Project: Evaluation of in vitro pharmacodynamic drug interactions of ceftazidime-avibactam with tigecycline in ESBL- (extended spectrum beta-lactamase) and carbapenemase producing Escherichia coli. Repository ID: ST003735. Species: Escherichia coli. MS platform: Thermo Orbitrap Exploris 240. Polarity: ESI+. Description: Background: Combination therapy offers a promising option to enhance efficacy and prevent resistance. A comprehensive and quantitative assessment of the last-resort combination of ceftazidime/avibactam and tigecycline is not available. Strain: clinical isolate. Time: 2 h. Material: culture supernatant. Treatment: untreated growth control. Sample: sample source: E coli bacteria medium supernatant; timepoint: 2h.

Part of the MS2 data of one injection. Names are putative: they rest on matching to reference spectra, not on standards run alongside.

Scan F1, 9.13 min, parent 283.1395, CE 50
56.0492|285[C3H6N+]  58.0650|83[C3H8N+]
74.0599|737[C3H8NO+]  91.0542|84[C7H7+ (C5H12N4O4 lost)]
95.0603|219[C5H7N2+ (C7H12N2O4 lost)]  110.0712|1000[C5H8N3+ (C7H11NO4 lost)]
119.0488|99[C8H7O+ (C4H12N4O3 lost)]  123.0444|162[C7H7O2+ (C5H12N4O2 lost)]
136.0756|391[C8H10NO+ (C4H9N3O3 lost)]  138.1024|129[C7H12N3+ (C5H7NO4 lost)]
152.0321|188[C5H4N4O2+•]  156.0769|222[C6H10N3O2+ (C6H9NO2 lost)]
165.0540|139[C9H9O3+ (C3H10N4O lost)]  170.0423|324[C5H6N4O3+•]
-> Composition C12H19N4O4+; not identified further. Another ion of the same compound would help confirm this. (p = 0.94)

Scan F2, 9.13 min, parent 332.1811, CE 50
58.0650|391[C3H8N+]  84.0807|55[C5H10N+]
86.0962|131[C5H12N+]  91.0541|1000[C7H7+]
240.2675|243
-> Ion C14H26N3O6+, likely [M+H]+ of C14H25N3O6; structure open. (p = 0.97).
Candidates for C14H25N3O6 [M+H]+, with the chance of each: 27% Ile-Ala-Glu, CCC(C)C(N)C(=O)NC(C)C(=O)NC(CCC(=O)O)C(=O)O | 13% Ala-Ile-Glu, CCC(C)C(NC(=O)C(C)N)C(=O)NC(CCC(=O)O)C(=O)O | 60% none of these

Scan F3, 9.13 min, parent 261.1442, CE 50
69.0697|155[C5H9+ (C6H12N2O5 lost)]  84.0442|50[C4H6NO+ (C7H15NO4 lost)]
86.0963|1000[C5H12N+ (C6H9NO5 lost)]  148.0603|71[C5H10NO4+ (C6H11NO lost)]
-> Tentative: Leu-Glu (C11H20N2O5, [M+H]+), CC(C)CC(N)C(=O)NC(CCC(=O)O)C(=O)O, or a close isomer. Ambiguous: Isoleucylglutamate (CCC(C)C(N)C(=O)NC(CCC(=O)O)C(=O)O) fits too.

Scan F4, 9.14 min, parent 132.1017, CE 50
41.0385|54[C3H5+ (C3H9NO2 lost)]  44.0494|154[C2H6N+ (C4H8O2 lost)]
46.0286|42[CH4NO+ (C5H10O lost)]  56.0494|65[C3H6N+ (C3H8O2 lost)]
57.0334|208[C3H5O+ (C3H9NO lost)]  58.0287|76[C2H4NO+ (C4H10O lost)]
58.0649|44[C3H8N+ (C3H6O2 lost)]  68.0494|274[C4H6N+ (C2H8O2 lost)]
69.0699|62[C5H9+ (CH5NO2 lost)]  84.0445|42[C4H6NO+ (C2H8O lost)]
86.0599|729[C4H8NO+ (C2H6O lost)]  86.0962|1000[C5H12N+ (CH2O2 lost)]
-> Composition C6H14NO2+; not identified further. May be an in-source fragment. (p = 1.00)

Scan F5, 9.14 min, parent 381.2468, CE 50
94.9181|297  101.0256|272
268.1630|701[C11H23N3NaO3+ (C6H11NO lost)]  298.3620|279
381.2462|1000[C17H34N4NaO4+ (precursor)]
-> Ion C17H34N4NaO4+, likely [M+Na]+ of C17H34N4O4; structure open. Another ion of the same compound would help confirm this. (p = 0.92)

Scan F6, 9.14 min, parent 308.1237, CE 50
55.0177|59[C3H3O+]  55.0827|54
60.0443|363[C2H6NO+]  130.0650|606[C9H8N+ (C5H10N2O5 lost)]
132.0438|273[C8H6NO+ (C6H12N2O4 lost)]  157.0762|209[C10H9N2+ (C4H9NO5 lost)]
158.0600|688[C10H8NO+ (C4H10N2O4 lost)]  175.0865|1000[C10H11N2O+ (C4H7NO4 lost)]
221.0918|585[C11H13N2O3+ (C3H5NO2 lost)]  295.0028|59
-> Ion C14H18N3O5+, likely [M+H]+ of C14H17N3O5; structure open. (p = 0.99).
Candidates for C14H17N3O5 [M+H]+, with the chance of each: 12% NC(CO)C(=O)NC(CC1C(=O)Nc2ccccc21)C(=O)O (in silico) | 5% NC(CC1C(=O)Nc2ccccc21)C(=O)NC(CO)C(=O)O (in silico) | 83% none of these

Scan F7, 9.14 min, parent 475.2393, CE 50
69.0699|72[C5H9+]  70.0287|78[C3H4NO+]
72.0806|472[C4H10N+]  84.0445|148[C4H6NO+]
86.0962|1000[C5H12N+]  88.0394|50[C3H6NO2+]
102.0551|108[C4H8NO2+]  134.0445|50[C4H8NO4+]
199.1815|69  217.0815|68[C8H13N2O5+]
245.0763|96[C9H13N2O6+]  249.0717|64[C8H13N2O7+]
-> Composition C20H35N4O9+; not identified further. (p = 1.00)

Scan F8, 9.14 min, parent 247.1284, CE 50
69.0700|129[C5H9+ (C5H10N2O5 lost)]  70.0650|746[C4H8N+ (C6H11NO5 lost)]
86.0963|1000[C5H12N+ (C5H7NO5 lost)]  188.8741|92
220.1826|100
-> Composition C10H19N2O5+; not identified further. Class: Carboxylic acids and derivatives. May be an in-source fragment. (p = 0.93)
